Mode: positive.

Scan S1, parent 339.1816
91.0530 <5>, 105.0321 <39> C5H3N3+•, 121.0269 <3>, 171.0891 <3>, 217.0968 <3> C12H13N2O2+, 219.0769 <2>, 219.1141 <2>, 220.1086 <4> C11H14N3O2+, 227.9216 <7>, 229.9201 <4>, 233.0906 <2>, 237.9174 <2>, 247.1193 <5> C12H15N4O2+ loss of C7H8, 248.1274 <8> C12H16N4O2+•, 316.8527 <6>, 321.1204 <2>, 322.1546 <20> C19H20N3O2+ loss of NH3, 339.1805 <100> C19H23N4O2+ (precursor)
Call: Likely formula C19H22N4O2 ([M+H]+, ion C19H23N4O2+). Estimated probability 0.91. Observed at 504 s.

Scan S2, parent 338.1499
91.0531 <2>, 105.0320 <10> C5H3N3+•, 218.0930 <1>, 219.1009 <34> C13H15O3+, 220.1082 <1>, 232.1084 <4> C12H14N3O2+, 246.0880 <1>, 320.1386 <34> C19H18N3O2+ loss of H2O, 338.1490 <100> C19H20N3O3+ (precursor)
Call: Likely formula C19H19N3O3 ([M+H]+, ion C19H20N3O3+). Estimated probability 0.88. Observed at 586 s.
Ranked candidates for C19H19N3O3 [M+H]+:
  COc1ccc(-c2n[nH]c(C)c2NC(=O)c2ccccc2)cc1OC 0.15
  OC(CN1C2=NCCCN2c2ccccc21)c1ccc2c(c1)OCO2 0.04
  not listed 0.81

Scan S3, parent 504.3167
105.8910 <1>, 125.9852 <1>, 200.1945 <1>, 261.1287 <1>, 319.1043 <7>, 335.0271 <2>, 362.9276 <1>, 375.1660 <100> C17H27O9+, 431.2276 <67> C21H35O9+ loss of C4H11N, 438.4498 <1>, 464.8312 <1>, 487.2885 <21> C25H43O9+ loss of NH3, 498.0335 <1>
Call: Level 4: C25H42O9 | [M+NH4]+. Observed at 964 s.

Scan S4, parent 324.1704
91.0531 <4>, 105.0322 <8>, 156.0786 <2>, 181.0986 <2>, 205.0980 <1>, 222.9734 <1>, 232.1087 <100> C12H14N3O2+ loss of C7H8, 233.1165 <65> C12H15N3O2+•, 247.0716 <9>, 263.9997 <2>, 264.9834 <4>, 324.1701 <77> C19H22N3O2+ (precursor)
Call: Formula C19H21N3O2 ([M+H]+), rings plus double bonds: 11. No structure assigned. Observed at 1022 s.

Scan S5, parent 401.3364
95.0843 <12>, 109.0998 <7>, 123.1153 <5>, 147.1148 <5>, 175.1093 <14>, 177.1248 <5>, 189.1246 <8>, 203.1402 <6> C9H19N2O3+, 217.1555 <7> C10H21N2O3+, 229.1553 <9> C11H21N2O3+, 257.1865 <9> C13H25N2O3+, 271.2018 <9> C14H27N2O3+, 325.2845 <7> C19H37N2O2+ loss of C3H8O2, 329.2795 <9> C18H37N2O3+ loss of C4H8O, 355.3308 <10> C21H43N2O2+ loss of CH2O2, 365.3152 <26> C22H41N2O2+ loss of 2 H2O, 383.3257 <100> C22H43N2O3+ loss of H2O, 401.3360 <63> C22H45N2O4+ (precursor)
Call: Best formula C22H44N2O4 as [M+H]+; not identified further. Observed at 2123 s.

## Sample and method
Sample origin: Homo sapiens
Acquired on: LTQ Orbitrap Velos
Sample metadata: strain: Calu-3; extract: MPLEx chloroform/methanol, organic phase (lipids); time: 0 h; method: lipidomics LC-MS/MS, positive mode, C18 column, LTQ Orbitrap Velos; treatment: mock infection; material: cultured lung cells, lipid extract
Study: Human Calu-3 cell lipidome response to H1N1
Keywords: omics, lipidomics, H7N9
MassIVE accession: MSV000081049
